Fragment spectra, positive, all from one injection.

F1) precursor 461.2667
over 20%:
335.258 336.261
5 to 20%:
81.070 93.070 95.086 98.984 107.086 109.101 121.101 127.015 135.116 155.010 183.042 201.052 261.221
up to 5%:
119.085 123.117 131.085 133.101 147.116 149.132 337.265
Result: Fragment formulas: 335.258 C21H35O3+, 127.015 C2H8O4P+, 98.984 H4O4P+. Likely formula C23H41O7P ([M+H]+, ion C23H42O7P+). Class: Glycerophospholipids. Confidence 1.00. tR 421 s.
Possible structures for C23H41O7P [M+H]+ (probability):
0.44 CCC=CCC=CCC=CCCCCCCCC(=O)OCC(O)COP(=O)(O)OCC
0.04 CCC=CCC=CCC=CCCCCCCCC(=O)OC(CO)COP(=O)(O)OCC (in silico)
0.52 none of these

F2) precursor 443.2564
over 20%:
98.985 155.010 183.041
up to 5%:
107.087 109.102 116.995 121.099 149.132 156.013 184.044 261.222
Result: Ion formula C23H40O6P+; adduct and structure open. This ion alone may not settle the call. Confidence 0.95. tR 422 s.

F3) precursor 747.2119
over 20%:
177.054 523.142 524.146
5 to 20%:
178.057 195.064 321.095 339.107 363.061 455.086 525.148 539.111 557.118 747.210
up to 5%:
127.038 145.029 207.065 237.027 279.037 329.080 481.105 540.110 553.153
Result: Fragment formulas: 455.086 C12H23O18+, 177.054 C10H9O3+. Likely formula C33H40O18 ([M+Na]+, ion C33H40NaO18+). Class: Cinnamic acids and derivatives. Confidence 0.96. tR 255 s.
Possible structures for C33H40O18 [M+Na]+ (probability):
0.14 2-Feruloyl-1-sinapoylgentiobiose, COc1cc(C=CC(=O)OC2C(OC(=O)C=Cc3cc(OC)c(O)c(OC)c3)OC(COC3OC(CO)C(O)C(O)C3O)C(O)C2O)ccc1O
0.86 none of these

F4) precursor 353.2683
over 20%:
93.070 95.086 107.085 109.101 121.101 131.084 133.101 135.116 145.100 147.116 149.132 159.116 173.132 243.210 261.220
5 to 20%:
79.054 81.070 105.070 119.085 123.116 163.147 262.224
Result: Assigned ions: 261.220 C18H29O+, 135.116 C10H15+, 95.086 C7H11+. Ion formula C21H37O4+; adduct and structure open. Class: Fatty Acyls. Confidence 1.00. tR 413 s.

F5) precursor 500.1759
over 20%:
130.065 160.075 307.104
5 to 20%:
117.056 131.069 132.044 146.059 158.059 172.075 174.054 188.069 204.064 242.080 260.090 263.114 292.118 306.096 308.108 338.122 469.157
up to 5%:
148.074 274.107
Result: Peaks explained: 204.064 C11H10NO3+, 160.075 C10H10NO+, 146.059 C9H8NO+, 130.065 C9H8N+. Likely formula C22H29NO12 ([M+H]+, ion C22H30NO12+). Confidence 0.99. tR 238 s.

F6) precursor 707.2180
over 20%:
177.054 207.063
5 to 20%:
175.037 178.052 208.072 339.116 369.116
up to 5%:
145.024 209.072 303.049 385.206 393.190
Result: Peaks explained: 207.063 C11H11O4+, 177.054 C10H9O3+. Ion formula C33H39O17+; adduct and structure open. Class: Cinnamic acids and derivatives. Confidence 0.96. tR 237 s.
Possible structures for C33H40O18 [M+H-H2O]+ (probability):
0.06 2-Feruloyl-1-sinapoylgentiobiose, COc1cc(C=CC(=O)OC2C(OC(=O)C=Cc3cc(OC)c(O)c(OC)c3)OC(COC3OC(CO)C(O)C(O)C3O)C(O)C2O)ccc1O
0.04 Arillanin A, COc1cc(C=CC(=O)OC2C(O)C(CO)OC2(CO)OC2OC(COC(=O)C=Cc3cc(OC)c(O)c(OC)c3)C(O)C(O)C2O)ccc1O
0.03 COc1cc(C=CC(=O)OC2C(O)C(CO)OC(OC3(CO)OC(COC(=O)C=Cc4cc(OC)c(O)c(OC)c4)C(O)C3O)C2O)ccc1O
0.87 none of these

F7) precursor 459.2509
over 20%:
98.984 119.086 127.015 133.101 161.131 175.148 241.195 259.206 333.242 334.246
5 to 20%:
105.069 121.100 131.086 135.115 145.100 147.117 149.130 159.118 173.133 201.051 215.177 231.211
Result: Fragment formulas: 333.242 C21H33O3+, 259.206 C18H27O+, 241.195 C18H25+, 175.148 C13H19+, 161.131 C12H17+, 127.015 C2H8O4P+. Likely formula C23H39O7P ([M+H]+, ion C23H40O7P+). Class: Glycerophospholipids. Confidence 0.91. tR 354 s.
Possible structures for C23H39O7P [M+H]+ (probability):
0.15 CCC=CCC=CCC=CCC=CCCCCC(=O)OCC(O)COP(=O)(O)OCC (in silico)
0.03 CCC=CCC=CCC=CCC=CCCCCC(=O)OC(CO)COP(=O)(O)OCC (in silico)
0.82 none of these

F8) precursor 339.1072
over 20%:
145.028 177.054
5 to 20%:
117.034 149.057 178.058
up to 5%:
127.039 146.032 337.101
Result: Peaks explained: 177.054 C10H9O3+, 145.028 C9H5O2+, 117.034 C8H5O+. Ion formula C16H19O8+; adduct and structure open. Class: Cinnamic acids and derivatives. Confidence 0.99. tR 271 s.

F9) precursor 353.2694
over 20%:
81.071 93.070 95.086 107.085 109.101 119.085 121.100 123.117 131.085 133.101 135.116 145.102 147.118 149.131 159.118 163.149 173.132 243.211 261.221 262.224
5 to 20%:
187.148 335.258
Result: Peaks explained: 261.221 C18H29O+, 135.116 C10H15+, 121.100 C9H13+, 95.086 C7H11+. [M+H]+ of MG 18:3, C21H36O4. Confidence 0.92. tR 460 s.

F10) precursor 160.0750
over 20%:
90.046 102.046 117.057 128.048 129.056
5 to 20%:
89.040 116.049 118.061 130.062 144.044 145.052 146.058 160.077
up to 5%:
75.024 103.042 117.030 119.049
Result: Peaks explained: 144.044 C9H6NO+, 128.048 C9H6N+. Ion formula C10H10NO+; adduct and structure open. Confidence 1.00. tR 236 s.

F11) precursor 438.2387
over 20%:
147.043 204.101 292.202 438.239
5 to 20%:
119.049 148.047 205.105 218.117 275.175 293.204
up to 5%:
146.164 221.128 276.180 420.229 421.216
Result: Losses: C9H6O2 (a coumaroyl unit) to 292.202. Characteristic ions: 147.043 coumaroyl acylium. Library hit: Dicoumaroyl Spermidine; C25H31N3O4; [M+H]+; O=C(C=Cc1ccc(O)cc1)NCCCCNCCCNC(=O)C=Cc1ccc(O)cc1. Regioisomers cannot be ruled out by MS2. tR 228 s.

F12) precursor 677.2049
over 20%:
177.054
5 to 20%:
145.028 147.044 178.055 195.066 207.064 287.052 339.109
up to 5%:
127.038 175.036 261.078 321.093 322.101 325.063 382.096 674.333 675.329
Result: Fragments: 339.109 C16H19O8+, 287.052 C15H11O6+, 207.064 C11H11O4+, 177.054 C10H9O3+, 147.044 C9H7O2+, 145.028 C9H5O2+. helonioside A, COc1cc(C=CC(=O)OCC2OC(CO)(OC3OC(CO)C(O)C(O)C3O)C(OC(=O)C=Cc3ccc(O)c(OC)c3)C2O)ccc1O or a close isomer (C32H38O17, [M+H-H2O]+). Class: Cinnamic acids and derivatives. Confidence 0.91. tR 243 s.

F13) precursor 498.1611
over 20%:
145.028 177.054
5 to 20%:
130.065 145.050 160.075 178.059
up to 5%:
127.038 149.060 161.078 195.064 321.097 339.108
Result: Peaks explained: 321.097 C16H17O7+, 177.054 C10H9O3+, 149.060 C9H9O2+, 145.050 C6H9O4+, 145.028 C9H5O2+, 127.038 C6H7O3+. Level 3: related to the [M+H]+ ion of Hygromycin A, CC(=O)C1OC(Oc2ccc(C=C(C)C(=O)NC3C(O)C(O)C4OCOC4C3O)cc2O)C(O)C1O, with -CH2 (-14.0157 Da). That gives C22H27NO12 ([M+H]+). The formula is firmer than the structure. tR 267 s.

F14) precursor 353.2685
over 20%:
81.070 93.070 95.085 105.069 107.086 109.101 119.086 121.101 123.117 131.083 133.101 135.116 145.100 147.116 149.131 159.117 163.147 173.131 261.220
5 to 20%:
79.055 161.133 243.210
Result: Main product ions: 261.220 C18H29O+, 135.116 C10H15+, 107.086 C8H11+, 95.085 C7H11+. Ion formula C21H37O4+; adduct and structure open. Class: Fatty Acyls. Confidence 1.00. tR 380 s.

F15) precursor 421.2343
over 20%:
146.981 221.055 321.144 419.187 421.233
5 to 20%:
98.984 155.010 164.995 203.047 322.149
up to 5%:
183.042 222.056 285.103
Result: Fragments: 321.144 C12H27NaO6P+, 146.981 C2H5NaO4P+. C18H39O7P, [M+Na]+: Tri(butoxyethyl)phosphate or an isomer (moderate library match). CCCCOCCOP(=O)(OCCOCCCC)OCCOCCCC. Compound class: Organic acids and derivatives / Organic phosphoric acids and derivatives. tR 439 s.

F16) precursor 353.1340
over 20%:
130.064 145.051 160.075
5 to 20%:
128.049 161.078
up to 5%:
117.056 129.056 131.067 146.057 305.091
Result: Ion formula C16H21N2O7+; adduct and structure open. This ion alone may not settle the call. Confidence 0.91. tR 259 s.

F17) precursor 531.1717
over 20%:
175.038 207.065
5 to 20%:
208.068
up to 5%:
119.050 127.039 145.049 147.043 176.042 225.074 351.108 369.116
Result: Fragment formulas: 225.074 C11H13O5+, 207.065 C11H11O4+, 175.038 C10H7O3+, 147.043 C9H7O2+. Ion formula C23H31O14+; adduct and structure open. Class: Cinnamic acids and derivatives. Confidence 1.00. tR 251 s.

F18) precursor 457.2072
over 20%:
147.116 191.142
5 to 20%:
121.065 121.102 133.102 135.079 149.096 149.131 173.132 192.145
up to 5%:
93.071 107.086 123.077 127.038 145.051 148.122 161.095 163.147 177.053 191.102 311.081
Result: Fragments: 191.142 C13H19O+, 147.116 C11H15+. Likely formula C22H32O10 ([M+H]+, ion C22H33O10+). Confidence 0.93. tR 263 s.
Possible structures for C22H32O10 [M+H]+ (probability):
0.17 CC1=CC(=O)CC(C)(C)C1C=CC(C)OC1OC(COC(=O)CC(=O)O)C(O)C(O)C1O (in silico)
0.83 none of these

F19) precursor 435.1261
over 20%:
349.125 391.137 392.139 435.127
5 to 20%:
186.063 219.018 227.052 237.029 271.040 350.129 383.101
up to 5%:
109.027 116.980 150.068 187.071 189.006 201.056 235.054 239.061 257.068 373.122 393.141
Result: Fragments: 391.137 C18H24NaO8+, 373.122 C18H22NaO7+, 271.040 C9H12NaO8+. Likely formula C19H24O10 ([M+Na]+, ion C19H24NaO10+). Confidence 0.98. tR 269 s.
Possible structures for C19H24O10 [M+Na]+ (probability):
0.34 C=CCc1ccc(OC2OC(COC(=O)CC(=O)O)C(O)C(O)C2O)c(OC)c1
0.66 none of these

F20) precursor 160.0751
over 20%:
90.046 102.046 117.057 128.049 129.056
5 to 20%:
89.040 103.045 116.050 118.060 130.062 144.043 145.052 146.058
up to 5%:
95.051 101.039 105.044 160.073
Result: Ion formula C10H10NO+; adduct and structure open. Confidence 1.00. tR 333 s.

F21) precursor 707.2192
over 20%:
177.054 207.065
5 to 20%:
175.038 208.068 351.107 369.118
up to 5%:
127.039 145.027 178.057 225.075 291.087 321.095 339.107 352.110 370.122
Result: Peaks explained: 369.118 C17H21O9+, 207.065 C11H11O4+, 177.054 C10H9O3+. Ion formula C33H39O17+; adduct and structure open. Class: Cinnamic acids and derivatives. Confidence 0.96. tR 271 s.
Possible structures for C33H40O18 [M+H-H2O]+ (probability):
0.06 2-Feruloyl-1-sinapoylgentiobiose, COc1cc(C=CC(=O)OC2C(OC(=O)C=Cc3cc(OC)c(O)c(OC)c3)OC(COC3OC(CO)C(O)C(O)C3O)C(O)C2O)ccc1O
0.04 Arillanin A, COc1cc(C=CC(=O)OC2C(O)C(CO)OC2(CO)OC2OC(COC(=O)C=Cc3cc(OC)c(O)c(OC)c3)C(O)C(O)C2O)ccc1O
0.03 COc1cc(C=CC(=O)OC2C(O)C(CO)OC(OC3(CO)OC(COC(=O)C=Cc4cc(OC)c(O)c(OC)c4)C(O)C3O)C2O)ccc1O
0.87 none of these

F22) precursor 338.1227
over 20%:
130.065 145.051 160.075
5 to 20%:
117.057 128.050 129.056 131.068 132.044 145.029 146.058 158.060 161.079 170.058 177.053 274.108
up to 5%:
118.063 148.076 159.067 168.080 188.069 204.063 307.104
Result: Fragment formulas: 177.053 C10H9O3+, 160.075 C10H10NO+, 158.060 C10H8NO+, 146.058 C9H8NO+, 145.029 C9H5O2+, 130.065 C9H8N+. Likely formula C16H19NO7 ([M+H]+, ion C16H20NO7+). Confidence 0.95. tR 238 s.

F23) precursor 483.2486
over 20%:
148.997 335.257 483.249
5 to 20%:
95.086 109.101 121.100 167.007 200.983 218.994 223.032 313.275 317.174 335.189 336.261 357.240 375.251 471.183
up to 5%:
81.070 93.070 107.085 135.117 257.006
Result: Main product ions: 313.275 C19H37O3+, 167.007 C2H9NaO5P+, 148.997 C2H7NaO4P+, 121.100 C9H13+, 109.101 C8H13+, 95.086 C7H11+. Likely formula C23H41O7P ([M+Na]+, ion C23H41NaO7P+). Class: Glycerophospholipids. Confidence 0.97. tR 422 s.
Possible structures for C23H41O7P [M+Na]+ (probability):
0.43 CCC=CCC=CCC=CCCCCCCCC(=O)OCC(O)COP(=O)(O)OCC
0.03 CCC=CCC=CCC=CCCCCCCCC(=O)OC(CO)COP(=O)(O)OCC (in silico)
0.54 none of these

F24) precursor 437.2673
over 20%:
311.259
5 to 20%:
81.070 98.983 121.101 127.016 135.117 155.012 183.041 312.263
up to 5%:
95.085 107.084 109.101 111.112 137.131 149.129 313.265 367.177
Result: Fragments: 311.259 C19H35O3+, 135.117 C10H15+, 81.070 C6H9+. Likely formula C21H41O7P ([M+H]+, ion C21H42O7P+). Class: Glycerophospholipids. Confidence 0.98. tR 434 s.
Possible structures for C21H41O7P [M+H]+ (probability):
0.19 CCCCCCC=CCCCCCCCC(=O)OCC(O)COP(=O)(O)OCC (in silico)
0.81 none of these

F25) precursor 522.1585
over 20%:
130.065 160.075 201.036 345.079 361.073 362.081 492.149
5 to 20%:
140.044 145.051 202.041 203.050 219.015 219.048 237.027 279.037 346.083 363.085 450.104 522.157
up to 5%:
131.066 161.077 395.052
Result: Fragment formulas: 492.149 C21H27NNaO11+, 201.036 C6H10NaO6+, 160.075 C10H10NO+, 130.065 C9H8N+. Likely formula C22H29NO12 ([M+Na]+, ion C22H29NNaO12+). Confidence 0.90. tR 239 s.
Possible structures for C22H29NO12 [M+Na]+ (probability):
0.44 COn1cc(CC2(O)C(=O)OC(C(CO)OC3OC(CO)C(O)C(O)C3O)C2O)c2ccccc21
0.04 COn1cc(CC2(O)C(=O)OC(C(O)COC3OC(CO)C(O)C(O)C3O)C2O)c2ccccc21 (in silico)
0.52 none of these

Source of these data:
Source given for the study: food metagenome
Mass spectrometer: maXis
Sample metadata: setting: food; material: Garden Broccoli from heirloom seeds; method: C18 RP-UHPLC, positive mode, Bruker maXis Impact; extract: ethanol; food type: Broccoli_raw
Title: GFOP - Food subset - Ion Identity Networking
